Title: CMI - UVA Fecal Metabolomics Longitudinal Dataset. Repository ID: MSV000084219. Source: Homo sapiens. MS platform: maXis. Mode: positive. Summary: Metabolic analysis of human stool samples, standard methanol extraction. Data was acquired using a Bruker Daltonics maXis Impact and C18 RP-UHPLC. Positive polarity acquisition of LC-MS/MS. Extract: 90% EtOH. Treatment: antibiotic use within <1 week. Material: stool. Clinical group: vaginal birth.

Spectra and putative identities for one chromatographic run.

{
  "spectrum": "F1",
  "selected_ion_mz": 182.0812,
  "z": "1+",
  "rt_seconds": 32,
  "msms": {"136.0755": [100, "C8H10NO+ loss of CH2O2"], "165.0545": [70, "C9H9O3+ loss of NH3"], "123.0434": [30, "C7H7O2+ loss of C2H5NO"], "119.0485": [21, "C8H7O+ loss of CH5NO2"], "182.0797": [19, "precursor"], "91.0537": [19, "C7H7+ loss of C2H5NO3"], "147.0435": [12, "C9H7O2+ loss of H2O + NH3"], "166.0588": 10, "95.0488": [7, "C6H7O+ loss of C3H5NO2"], "137.0784": 6, "159.9709": 4, "141.9574": 3}
}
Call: Composition C9H12NO3+; not identified further. Likely class: Carboxylic acids and derivatives.

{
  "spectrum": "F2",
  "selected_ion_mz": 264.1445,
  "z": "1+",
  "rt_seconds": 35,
  "msms": {"86.0959": [100, "C5H12N+ loss of C6H10O6"], "132.1026": [99, "C6H14NO2+ loss of C5H8O4"], "246.1356": 71, "200.1275": [52, "C10H18NO3+ loss of CH2O2 + H2O"], "228.1225": [22, "C11H18NO4+ loss of 2 H2O"], "182.1164": [13, "C10H16NO2+ loss of CH6O4"], "218.1393": [13, "C10H20NO4+ loss of CH2O2"], "247.1357": 12, "264.1436": [10, "precursor"], "133.1057": 9, "131.0599": 8, "97.0281": [6, "C5H5O2+ loss of C6H17NO4"], "138.0889": 6, "229.1269": 5, "84.0803": [5, "C5H10N+ loss of C6H12O6"], "183.1172": 5, "186.0591": 5, "87.0988": 4, "217.0366": 4, "84.0443": 4, "140.1103": 4, "219.1436": 4}
}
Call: Likely formula C11H21NO6 ([M+H]+, ion C11H22NO6+). Likely class: Carboxylic acids and derivatives.
Possible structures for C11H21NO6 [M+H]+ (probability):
CC(C)CC(NCC(=O)C(O)C(O)CO)C(=O)O (0.08)
CC(C)CC(NC1OC(CO)C(O)C1O)C(=O)O (in silico) (0.03)
CC(C)CC(NC(=O)CC(O)C(O)CO)C(=O)O (in silico) (0.03)
not listed (0.86)

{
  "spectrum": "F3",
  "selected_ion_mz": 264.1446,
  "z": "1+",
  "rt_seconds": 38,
  "msms": {"246.1334": [100, "C11H20NO5+ loss of H2O"], "200.1284": [51, "C10H18NO3+ loss of CH2O2 + H2O"], "228.1242": 40, "218.1412": 19, "86.0956": [18, "C5H12N+ loss of C6H10O6"], "182.1190": 13, "247.1404": 10, "201.1331": 9, "87.0315": 7, "264.1438": [6, "precursor"], "131.0568": 6, "229.1263": 6, "186.1116": [5, "C9H16NO3+ loss of C2H6O3"], "98.0960": 4, "121.0656": 4, "210.1133": 4, "144.1028": 4, "132.1010": 3, "186.0571": 3}
}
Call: Likely formula C11H21NO6 ([M+H]+, ion C11H22NO6+). Likely class: Carboxylic acids and derivatives.
Possible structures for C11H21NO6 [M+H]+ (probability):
CC(C)CC(NCC(=O)C(O)C(O)CO)C(=O)O (0.19)
CC(C)CC(NCC1(O)OCC(O)C1O)C(=O)O (in silico) (0.11)
CCC(C)C(NCC(=O)C(O)C(O)CO)C(=O)O (0.04)
not listed (0.66)

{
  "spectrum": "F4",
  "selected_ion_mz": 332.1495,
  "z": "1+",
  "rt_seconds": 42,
  "msms": {"149.0594": [100, "C9H9O2+ (*CCOC(=O)c1ccccc1)"], "105.0328": [25, "C7H5O+ benzoyl"], "150.0619": 11}
}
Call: C18H18O5, seen as [M+NH4]+; assigned to Diethylene glycol dibenzoate, O=C(OCCOCCOC(=O)c1ccccc1)c1ccccc1. Likely class: Benzene and substituted derivatives.
Possible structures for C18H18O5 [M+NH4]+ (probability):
Diethylene glycol dibenzoate, O=C(OCCOCCOC(=O)c1ccccc1)c1ccccc1 (0.97)
not listed (0.03)

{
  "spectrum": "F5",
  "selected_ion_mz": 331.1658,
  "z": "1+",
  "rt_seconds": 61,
  "msms": {"120.0806": [100, "C8H10N+"], "166.0861": [83, "C9H12NO2+ loss of C9H11NO2"], "149.0599": [70, "C9H9O2+ loss of C9H14N2O2"], "105.0332": [13, "C7H5O+"], "167.0874": 9, "150.0636": 6, "121.0808": 5, "122.0880": 4}
}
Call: Composition C18H23N2O4+; not identified further. Likely class: Carboxylic acids and derivatives.

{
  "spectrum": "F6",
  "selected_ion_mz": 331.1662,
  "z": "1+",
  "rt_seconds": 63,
  "msms": {"120.0798": [100, "C8H10N+"], "166.0866": [92, "C9H12NO2+ loss of C9H11NO2"], "149.0593": [71, "C9H9O2+ loss of C9H14N2O2"], "121.0835": 12, "105.0335": [11, "C7H5O+"], "167.0918": 7, "150.0626": 4}
}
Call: Composition C18H23N2O4+; not identified further. Likely class: Carboxylic acids and derivatives.

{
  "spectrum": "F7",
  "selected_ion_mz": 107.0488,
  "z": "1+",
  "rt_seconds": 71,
  "msms": {"79.0538": [100, "C6H7+ loss of CO"], "107.0491": [52, "precursor"], "77.0394": [25, "C6H5+ loss of CH2O"], "81.0336": [8, "C5H5O+ loss of C2H2"]}
}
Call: Composition C7H7O+; not identified further.

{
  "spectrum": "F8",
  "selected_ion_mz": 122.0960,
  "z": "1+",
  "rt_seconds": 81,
  "msms": {"105.0694": [100, "C8H9+ loss of NH3"], "122.0965": [20, "precursor"], "106.0728": 5, "79.0540": [4, "C6H7+ loss of C2H5N"], "77.0396": 4}
}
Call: Composition C8H12N+; not identified further. Likely class: Benzene and substituted derivatives.

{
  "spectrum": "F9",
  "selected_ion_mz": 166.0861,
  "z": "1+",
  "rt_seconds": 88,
  "msms": {"120.0805": [100, "C8H10N+ loss of CH2O2"], "166.0878": [30, "precursor"], "84.9591": 21, "121.0796": 10, "89.0605": 7, "123.0368": 6, "116.9499": 6, "120.0377": 6, "107.0676": 5, "149.0585": [5, "C9H9O2+ loss of NH3"], "139.9995": 5, "130.9590": 5, "150.0654": 5, "87.0444": [5, "C4H7O2+ loss of C5H5N"], "124.0512": 4, "88.9469": 4, "82.0392": 3, "105.0333": 3}
}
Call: Likely formula C9H11NO2 ([M+H]+, ion C9H12NO2+).
Possible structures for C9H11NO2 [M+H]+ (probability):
Phenylalanine, NC(Cc1ccccc1)C(=O)O (0.33)
not listed (0.67)

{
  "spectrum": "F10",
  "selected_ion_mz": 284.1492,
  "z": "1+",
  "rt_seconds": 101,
  "msms": {"266.1387": [100, "C14H20NO4+ loss of H2O"], "105.0689": [21, "C8H9+ loss of C6H13NO5"], "121.0645": [16, "C8H9O+ loss of C6H13NO4"], "248.1297": 8, "267.1459": 8, "195.9643": 5, "284.1498": [5, "precursor"], "134.0960": [5, "C9H12N+ loss of C5H10O5"], "100.0767": 4, "146.0769": 4, "222.8798": 4, "232.0326": 3, "266.0920": 3, "184.0224": 3, "111.1197": 3, "122.0697": 3, "101.0610": 3, "165.0911": 3, "128.0705": 3, "214.1354": 3, "224.0963": 3}
}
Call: Likely formula C14H21NO5 ([M+H]+, ion C14H22NO5+).
Possible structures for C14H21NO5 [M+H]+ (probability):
3,4,5,6-tetrahydroxy-2-(2-phenylethylamino)hexanal, O=CC(NCCc1ccccc1)C(O)C(O)C(O)CO (0.44)
not listed (0.56)

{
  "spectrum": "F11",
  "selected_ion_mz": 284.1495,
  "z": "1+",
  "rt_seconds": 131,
  "msms": {"266.1390": [100, "C14H20NO4+ loss of H2O"], "105.0692": [24, "C8H9+ loss of C6H13NO5"], "121.0639": [21, "C8H9O+ loss of C6H13NO4"], "267.1425": 18, "248.1277": [9, "C14H18NO3+ loss of 2 H2O"], "134.0950": 6, "268.1452": 3}
}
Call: Likely formula C14H21NO5 ([M+H]+, ion C14H22NO5+).
Possible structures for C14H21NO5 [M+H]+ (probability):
3,4,5,6-tetrahydroxy-2-(2-phenylethylamino)hexanal, O=CC(NCCc1ccccc1)C(O)C(O)C(O)CO (0.14)
OCC1OC(O)(CNCCc2ccccc2)C(O)C1O (in silico) (0.05)
OC1COC(O)(CNCCc2ccccc2)C(O)C1O (in silico) (0.05)
OCC1(O)OC(CNCCc2ccccc2)C(O)C1O (0.03)
not listed (0.73)

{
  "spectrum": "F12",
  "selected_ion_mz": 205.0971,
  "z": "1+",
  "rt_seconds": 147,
  "msms": {"188.0705": [100, "C11H10NO2+ loss of NH3"], "146.0600": [25, "C9H8NO+ loss of C2H5NO"], "118.0649": [14, "C8H8N+ loss of C3H5NO2"], "189.0741": 12, "144.0800": [9, "C10H10N+ loss of CH3NO2"], "159.0915": [7, "C10H11N2+ loss of CH2O2"], "143.0720": 4, "115.0530": [4, "C9H7+ loss of C2H6N2O2"], "170.0602": [4, "C11H8NO+ loss of H2O + NH3"], "132.0793": 4, "147.0621": 3}
}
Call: [M+H]+, C11H12N2O2, NC(Cc1c[nH]c2ccccc12)C(=O)O, Tryptophan [level 2] Ambiguous: O=C(O)CNCc1c[nH]c2ccccc12 fits too. Belongs to Organoheterocyclic compounds / Indoles and derivatives.

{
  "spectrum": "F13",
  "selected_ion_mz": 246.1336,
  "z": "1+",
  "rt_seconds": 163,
  "msms": {"132.0288": [100, "C4H6NO4+ loss of C7H14O"], "86.0959": [24, "C5H12N+ loss of C6H8O5"], "86.0231": [23, "C3H4NO2+ loss of C8H16O3"], "200.1287": [13, "C10H18NO3+ loss of CH2O2"], "246.1334": [7, "precursor"], "102.0549": [6, "C4H8NO2+ loss of C7H12O3"], "133.0318": 6, "104.0335": [4, "C3H6NO3+ loss of C8H14O2"], "99.0794": [4, "C6H11O+ loss of C5H9NO4"]}
}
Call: Likely formula C11H19NO5 ([M+H]+, ion C11H20NO5+). Likely class: Carboxylic acids and derivatives.
Possible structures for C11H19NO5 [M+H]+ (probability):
CCCCCC(=O)CC(NCC(=O)O)C(=O)O (in silico) (0.20)
not listed (0.80)

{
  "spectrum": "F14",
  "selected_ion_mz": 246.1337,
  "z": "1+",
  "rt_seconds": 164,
  "msms": {"132.0288": [100, "C4H6NO4+ loss of C7H14O"], "86.0960": [39, "C5H12N+ loss of C6H8O5"], "86.0230": [28, "C3H4NO2+ loss of C8H16O3"], "200.1286": [15, "C10H18NO3+ loss of CH2O2"], "246.1348": [5, "precursor"], "133.0316": 5, "102.0540": [4, "C4H8NO2+ loss of C7H12O3"], "104.0342": 4}
}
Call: Likely formula C11H19NO5 ([M+H]+, ion C11H20NO5+). Likely class: Carboxylic acids and derivatives.
Possible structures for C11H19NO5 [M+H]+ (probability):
CCCCCC(=O)CC(NCC(=O)O)C(=O)O (in silico) (0.20)
not listed (0.80)

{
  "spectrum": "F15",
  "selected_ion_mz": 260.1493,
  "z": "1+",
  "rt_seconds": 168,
  "msms": {"146.0448": [100, "C5H8NO4+ loss of C7H14O"], "100.0386": [32, "C4H6NO2+ loss of C8H16O3"], "214.1432": [19, "C11H20NO3+ loss of CH2O2"], "260.1510": [10, "precursor"], "118.0486": 8, "116.0702": [6, "C5H10NO2+ loss of C7H12O3"], "123.0800": [5, "C8H11O+ loss of C4H11NO4"], "147.0480": 5, "151.0753": 4, "99.0799": 4, "243.1243": 3}
}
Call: Likely formula C12H21NO5 ([M+H]+, ion C12H22NO5+). Likely class: Carboxylic acids and derivatives.
Possible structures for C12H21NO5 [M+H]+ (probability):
CCCCCC(=O)CC(NC(C)C(=O)O)C(=O)O (in silico) (0.20)
not listed (0.80)

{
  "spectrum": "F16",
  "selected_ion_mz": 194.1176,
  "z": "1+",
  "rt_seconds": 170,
  "msms": {"121.0642": [100, "C8H9O+ loss of C3H7NO"], "138.0906": [32, "C8H12NO+ loss of C3H4O"], "194.1176": [29, "precursor"], "93.0697": [9, "C7H9+ loss of C4H7NO2"], "122.0679": 8, "103.0547": [4, "C8H7+ loss of C3H9NO2"], "91.0534": 4}
}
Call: Likely formula C11H15NO2 ([M+H]+, ion C11H16NO2+). Likely class: Phenols.
Possible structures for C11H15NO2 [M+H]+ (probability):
N-[2-(4-hydroxyphenyl)ethyl]propanamide, CCC(=O)NCCc1ccc(O)cc1 (0.48)
not listed (0.52)

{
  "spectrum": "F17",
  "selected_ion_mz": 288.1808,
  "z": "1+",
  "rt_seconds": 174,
  "msms": {"288.1797": [100, "precursor"], "172.1323": [75, "C9H18NO2+ loss of C5H8O3"], "228.1599": [30, "C12H22NO3+ loss of C2H4O2"], "270.1700": [17, "C14H24NO4+ loss of H2O"], "117.0546": [16, "C5H9O3+ loss of C9H17NO2"], "116.0689": 11, "173.1377": 11, "121.0649": [10, "C8H9O+ loss of C6H17NO4"], "182.1554": 10, "93.0698": [9, "C7H9+ loss of C7H17NO5"], "98.0584": 9, "98.0970": [9, "C6H12N+ loss of C8H14O5"], "81.0684": 9, "154.1227": [9, "C9H16NO+ loss of C5H10O4"], "99.0441": [8, "C5H7O2+ loss of C9H19NO3"], "128.0694": [8, "C6H10NO2+ loss of C8H16O3"], "253.1630": 8, "133.1012": [7, "C10H13+ loss of C4H13NO5"], "155.1281": 7, "198.1518": 7, "242.1792": 7, "153.0982": 7}
}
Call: Composition C14H26NO5+; not identified further.

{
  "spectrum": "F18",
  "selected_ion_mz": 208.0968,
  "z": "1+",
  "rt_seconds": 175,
  "msms": {"120.0800": [100, "C8H10N+ loss of C3H4O3"], "166.0861": [31, "C9H12NO2+ loss of C2H2O"], "162.0901": [20, "C10H12NO+ loss of CH2O2"], "123.0788": 10, "151.1135": 9, "148.1140": 8, "131.0653": 8, "149.0936": 7, "163.0933": 7, "121.0858": 6, "149.1127": 5, "86.0963": 5, "147.1209": 5, "191.1469": 5, "125.0939": 5, "105.0686": 4, "107.0488": [4, "C7H7O+ loss of C4H7NO2"], "95.0583": 4, "103.0556": 4, "208.0980": [4, "precursor"], "133.1011": [4, "C10H13+ loss of CHNO3"], "190.0883": 4}
}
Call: Likely formula C11H13NO3 ([M+H]+, ion C11H14NO3+).
Possible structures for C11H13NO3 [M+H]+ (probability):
N-acetylphenylalanine, CC(=O)NC(Cc1ccccc1)C(=O)O (0.26)
not listed (0.74)

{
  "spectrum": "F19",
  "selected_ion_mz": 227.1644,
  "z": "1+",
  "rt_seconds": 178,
  "msms": {"209.1533": [100, "C13H21O2+ loss of H2O"], "109.1010": [80, "C8H13+ loss of C5H10O3"], "127.1119": [50, "C8H15O+ loss of C5H8O2"], "151.1112": [47, "C10H15O+ loss of C3H8O2"], "123.0803": [47, "C8H11O+ loss of C5H12O2"], "125.0955": [33, "C8H13O+ loss of C5H10O2"], "191.1427": [33, "C13H19O+ loss of 2 H2O"], "99.0440": [28, "C5H7O2+ loss of C8H16O"], "99.0793": [21, "C6H11O+ loss of C7H12O2"], "149.1345": 20, "173.1330": [19, "C13H17+ loss of 3 H2O"], "227.1672": 17, "85.0655": [16, "C5H9O+ loss of C8H14O2"], "167.1429": [15, "C11H19O+ loss of C2H4O2"], "215.0931": 14, "153.0907": [11, "C9H13O2+ loss of C4H10O"], "127.0753": [10, "C7H11O2+ loss of C6H12O"], "107.0849": [10, "C8H11+ loss of C5H12O3"], "119.0852": [10, "C9H11+ loss of C4H12O3"], "169.1244": 10, "133.1007": [9, "C10H13+ loss of C3H10O3"], "149.0609": 9}
}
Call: Likely formula C13H22O3 ([M+H]+, ion C13H23O3+).
Possible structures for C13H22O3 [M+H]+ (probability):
6,6-dimethyl-2,5,10-undecanetrione, CC(=O)CCCC(C)(C)C(=O)CCC(C)=O (0.19)
not listed (0.81)

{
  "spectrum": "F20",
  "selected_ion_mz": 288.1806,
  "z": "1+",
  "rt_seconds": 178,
  "msms": {"174.0755": [100, "C7H12NO4+ loss of C7H14O"], "128.0701": [60, "C6H10NO2+ loss of C8H16O3"], "82.0652": [35, "C5H8N+"], "242.1747": [27, "C13H24NO3+ loss of CH2O2"], "288.1837": 17, "146.0803": [10, "C6H12NO3+ loss of C8H14O2"], "243.1753": 9, "175.0802": 9, "110.0595": [8, "C6H8NO+ loss of C8H18O4"], "99.0789": 7, "129.0716": 6, "144.1001": 4, "84.0803": 4, "149.1001": 4, "141.0237": 3, "229.1552": 3, "138.0865": 3, "270.2026": 3, "83.0496": 3, "98.0963": 3, "193.0940": 3, "136.0820": 3}
}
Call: Likely formula C14H25NO5 ([M+H]+, ion C14H26NO5+). Likely class: Carboxylic acids and derivatives.

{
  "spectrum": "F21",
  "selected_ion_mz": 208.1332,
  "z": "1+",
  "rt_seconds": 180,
  "msms": {"121.0647": [100, "C8H9O+ loss of C4H9NO"], "208.1367": 30, "138.0926": 24, "122.0666": 18, "189.0377": 11, "91.0552": 10, "171.0292": 9, "111.0420": 9, "81.0692": [9, "C6H9+ loss of C6H9NO2"], "125.0950": [9, "C8H13O+ loss of C4H5NO"], "180.1389": [9, "C11H18NO+ loss of CO"], "172.1060": 9, "97.0990": 8, "95.0491": [7, "C6H7O+ loss of C6H11NO"], "93.0689": [7, "C7H9+ loss of C5H9NO2"], "201.0420": 7, "105.0714": 6, "189.1147": 6, "131.0831": 6, "158.0963": [6, "C11H12N+ loss of CH6O2"], "183.0380": 6, "81.0320": 6}
}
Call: Composition C12H18NO2+; not identified further.

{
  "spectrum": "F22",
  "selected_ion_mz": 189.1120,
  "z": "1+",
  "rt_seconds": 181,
  "msms": {"125.0956": [100, "C8H13O+ loss of CH2O2 + H2O"], "189.1123": [98, "precursor"], "171.1019": [56, "C9H15O3+ loss of H2O"], "97.1006": [51, "C7H13+ loss of C2H4O4"], "107.0851": [15, "C8H11+ loss of CH6O4"], "83.0849": [14, "C6H11+ loss of C3H6O4"], "143.1071": [10, "C8H15O2+ loss of CH2O2"], "153.0918": 8, "172.1059": 7, "135.0808": [7, "C9H11O+ loss of 3 H2O"], "126.0988": 6, "93.0693": 3, "83.0482": 3, "81.0688": 3}
}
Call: Putatively Azelaic acid (C9H16O4, [M+H]+): C(CCCCCC(=O)O)CC(=O)O. (Lipids and lipid-like molecules / Fatty Acyls)

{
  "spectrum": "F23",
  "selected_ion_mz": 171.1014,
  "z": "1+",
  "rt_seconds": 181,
  "msms": {"97.1012": [100, "C7H13+ loss of C2H2O3"], "125.0953": [73, "C8H13O+ loss of CH2O2"], "83.0850": [54, "C6H11+ loss of C3H4O3"], "107.0842": 23, "81.0690": [14, "C6H9+ loss of C3H6O3"], "79.0539": [14, "C6H7+ loss of C3H8O3"], "98.1049": 10, "83.0488": [8, "C5H7O+ loss of C4H8O2"], "171.1036": 6, "101.0581": 5, "135.0782": 5, "153.0927": 5, "93.0686": 4, "126.1004": 4, "91.0531": 4, "117.0698": 3}
}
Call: Composition C9H15O3+; not identified further.
Possible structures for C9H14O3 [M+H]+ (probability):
3-butyl-3-methyloxolane-2,5-dione, CCCCC1(C)CC(=O)OC1=O (0.06)
4-butyloxane-2,6-dione, CCCCC1CC(=O)OC(=O)C1 (0.04)
not listed (0.90)

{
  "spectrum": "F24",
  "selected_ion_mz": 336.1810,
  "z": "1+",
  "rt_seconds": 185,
  "msms": {"130.0655": [100, "C9H8N+"], "176.0702": [100, "C10H10NO2+ loss of C8H16O3"], "222.0759": [75, "C11H12NO4+ loss of C7H14O"], "290.1759": 16, "257.1291": 15, "336.1801": [12, "precursor"], "223.0816": 10, "177.0720": 9, "321.2105": 9, "131.0675": 9, "121.0641": [8, "C8H9O+"], "103.0548": [8, "C8H7+"], "120.0831": 7, "149.0556": 6, "302.1855": 6, "166.0750": 5, "192.1061": 5, "185.1187": 5, "275.1758": 5, "303.1342": 5, "146.0927": 5, "334.2075": 5}
}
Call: Likely formula C18H25NO5 ([M+H]+, ion C18H26NO5+). Likely class: Carboxylic acids and derivatives.
Possible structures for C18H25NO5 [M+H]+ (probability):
CCCCCC(=O)CC(NC(Cc1ccccc1)C(=O)O)C(=O)O (in silico) (0.17)
not listed (0.83)

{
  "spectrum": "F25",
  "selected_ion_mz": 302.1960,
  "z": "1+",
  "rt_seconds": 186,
  "msms": {"132.0285": [100, "C4H6NO4+ loss of C11H22O"], "188.0915": [96, "C8H14NO4+ loss of C7H14O"], "256.1910": [60, "C14H26NO3+ loss of CH2O2"], "302.1962": [23, "precursor"], "142.0856": [22, "C7H12NO2+ loss of C8H16O3"], "86.0233": [19, "C3H4NO2+"], "189.0953": 11, "112.1117": [10, "C7H14N+ loss of C8H14O5"], "257.1956": 9, "180.1028": 6, "96.0800": [5, "C6H10N+"], "160.0607": [5, "C6H10NO4+ loss of C9H18O"], "133.0339": 5, "124.0746": [4, "C7H10NO+ loss of C8H18O4"], "158.1178": [4, "C8H16NO2+ loss of C7H12O3"], "160.0955": 4, "121.0656": 4, "210.1839": 3, "99.0804": 3}
}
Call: Likely formula C15H27NO5 ([M+H]+, ion C15H28NO5+). Likely class: Carboxylic acids and derivatives.
